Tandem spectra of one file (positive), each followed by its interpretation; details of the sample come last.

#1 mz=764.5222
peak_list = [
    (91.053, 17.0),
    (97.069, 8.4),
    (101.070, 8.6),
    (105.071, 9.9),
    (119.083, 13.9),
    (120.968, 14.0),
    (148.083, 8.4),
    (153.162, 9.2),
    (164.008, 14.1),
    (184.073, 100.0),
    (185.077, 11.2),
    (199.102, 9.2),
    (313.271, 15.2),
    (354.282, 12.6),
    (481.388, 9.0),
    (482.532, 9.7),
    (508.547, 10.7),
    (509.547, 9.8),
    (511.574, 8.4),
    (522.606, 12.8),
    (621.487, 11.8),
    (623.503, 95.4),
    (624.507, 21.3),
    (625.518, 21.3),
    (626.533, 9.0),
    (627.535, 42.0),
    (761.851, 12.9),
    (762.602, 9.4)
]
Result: The ion is C43H75NO8P+. Class: Glycerophospholipids. RT 785 s.
Peak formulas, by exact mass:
627.535 C41H71O4+
625.518 C41H69O4+
623.503 C41H67O4+
508.547 C34H70NO+
482.532 C32H68NO+
481.388 C29H53O5+
313.271 C19H37O3+
120.968 C2H2O4P+
91.053 C7H7+

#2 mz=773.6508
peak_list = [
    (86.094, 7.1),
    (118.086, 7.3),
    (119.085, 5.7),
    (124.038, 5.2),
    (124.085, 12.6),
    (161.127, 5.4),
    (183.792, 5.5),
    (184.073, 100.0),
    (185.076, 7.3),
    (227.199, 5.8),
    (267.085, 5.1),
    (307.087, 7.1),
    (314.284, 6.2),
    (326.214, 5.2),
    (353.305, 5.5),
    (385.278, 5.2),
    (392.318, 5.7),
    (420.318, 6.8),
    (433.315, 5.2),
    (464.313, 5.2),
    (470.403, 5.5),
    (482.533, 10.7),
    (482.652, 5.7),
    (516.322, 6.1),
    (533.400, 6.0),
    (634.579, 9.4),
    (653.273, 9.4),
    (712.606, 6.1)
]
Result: Fragments are those of a sphingomyelin. Mass fits SM 39:1;O2, C44H89N2O6P, as [M+H]+. RT 564 s.
Peak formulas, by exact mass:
464.313 C23H47NO6P+
353.305 C22H41O3+
314.284 C22H36N+
227.199 C14H27O2+
161.127 C7H17N2O2+
119.085 C9H11+
118.086 C5H12NO2+

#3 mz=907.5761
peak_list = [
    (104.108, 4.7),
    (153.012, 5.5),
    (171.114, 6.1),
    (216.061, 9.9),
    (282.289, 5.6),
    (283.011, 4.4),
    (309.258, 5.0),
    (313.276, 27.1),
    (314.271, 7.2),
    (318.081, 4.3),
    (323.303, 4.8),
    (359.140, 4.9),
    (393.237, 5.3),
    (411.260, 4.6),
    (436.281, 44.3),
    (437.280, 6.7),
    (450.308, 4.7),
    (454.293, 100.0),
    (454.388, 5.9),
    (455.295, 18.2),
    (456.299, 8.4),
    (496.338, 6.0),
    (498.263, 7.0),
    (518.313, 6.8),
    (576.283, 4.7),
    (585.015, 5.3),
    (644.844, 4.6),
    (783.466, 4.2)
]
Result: The ion is C42H89N2O14P2+. Class: Glycerophospholipids. RT 406 s.
Peak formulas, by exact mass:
454.388 C27H52NO4+
436.281 C21H43NO6P+
393.237 C21H33N2O5+
283.011 C10H8N2O6P+
171.114 C8H15N2O2+

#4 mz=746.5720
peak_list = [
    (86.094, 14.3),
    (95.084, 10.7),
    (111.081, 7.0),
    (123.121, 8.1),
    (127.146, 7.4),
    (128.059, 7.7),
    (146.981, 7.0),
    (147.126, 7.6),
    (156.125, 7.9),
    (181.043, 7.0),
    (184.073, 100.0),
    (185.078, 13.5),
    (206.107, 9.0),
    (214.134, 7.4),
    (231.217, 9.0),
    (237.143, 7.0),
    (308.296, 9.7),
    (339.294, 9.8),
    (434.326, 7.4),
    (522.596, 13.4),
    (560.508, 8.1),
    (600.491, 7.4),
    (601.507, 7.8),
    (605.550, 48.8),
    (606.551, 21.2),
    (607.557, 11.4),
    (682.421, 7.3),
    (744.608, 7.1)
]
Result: The ion is C41H81NO8P+. Class: Glycerophospholipids. RT 788 s.
Peak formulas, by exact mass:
605.550 C39H73O4+
522.596 C36H76N+
308.296 C20H38NO+
111.081 C7H11O+

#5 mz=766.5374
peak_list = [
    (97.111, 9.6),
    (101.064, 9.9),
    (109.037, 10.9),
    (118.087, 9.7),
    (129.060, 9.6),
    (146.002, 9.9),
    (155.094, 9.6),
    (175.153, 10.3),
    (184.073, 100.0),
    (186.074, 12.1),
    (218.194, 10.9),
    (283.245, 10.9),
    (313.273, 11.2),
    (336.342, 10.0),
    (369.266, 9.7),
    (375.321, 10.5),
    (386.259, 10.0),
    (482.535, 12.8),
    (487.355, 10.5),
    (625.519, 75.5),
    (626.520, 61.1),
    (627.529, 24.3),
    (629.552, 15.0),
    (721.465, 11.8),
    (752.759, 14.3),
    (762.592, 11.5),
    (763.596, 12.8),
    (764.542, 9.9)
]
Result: The ion is C43H77NO8P+. Class: Glycerophospholipids. RT 610 s.
Peak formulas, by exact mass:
629.552 C41H73O4+
625.519 C41H69O4+
487.355 C27H52O5P+
313.273 C19H37O3+
118.087 C5H12NO2+

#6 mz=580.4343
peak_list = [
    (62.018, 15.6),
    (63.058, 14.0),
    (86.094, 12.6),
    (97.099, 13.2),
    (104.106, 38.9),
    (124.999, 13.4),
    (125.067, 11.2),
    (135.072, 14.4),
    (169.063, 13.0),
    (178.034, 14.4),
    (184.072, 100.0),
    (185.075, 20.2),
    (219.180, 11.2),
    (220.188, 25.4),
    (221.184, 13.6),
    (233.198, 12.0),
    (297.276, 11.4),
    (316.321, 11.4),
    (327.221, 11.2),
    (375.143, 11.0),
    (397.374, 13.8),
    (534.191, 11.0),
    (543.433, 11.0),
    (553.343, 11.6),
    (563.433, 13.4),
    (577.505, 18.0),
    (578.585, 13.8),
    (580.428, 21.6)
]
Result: Lipid: LPC 22:0 (C30H62NO7P, [M+H]+). RT 548 s.
Peak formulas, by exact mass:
580.428 precursor
316.321 C19H42NO2+
169.063 C5H14O4P+
124.999 C2H6O4P+

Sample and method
Study organism: Pseudomonas aeruginosa group
Acquired on: maXis
Study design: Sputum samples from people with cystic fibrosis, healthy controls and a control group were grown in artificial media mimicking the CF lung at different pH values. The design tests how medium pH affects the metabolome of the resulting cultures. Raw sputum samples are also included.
Material: sputum culture in artificial CF medium
Setting: pH 8.5
Data set: WinCF pH Experiments
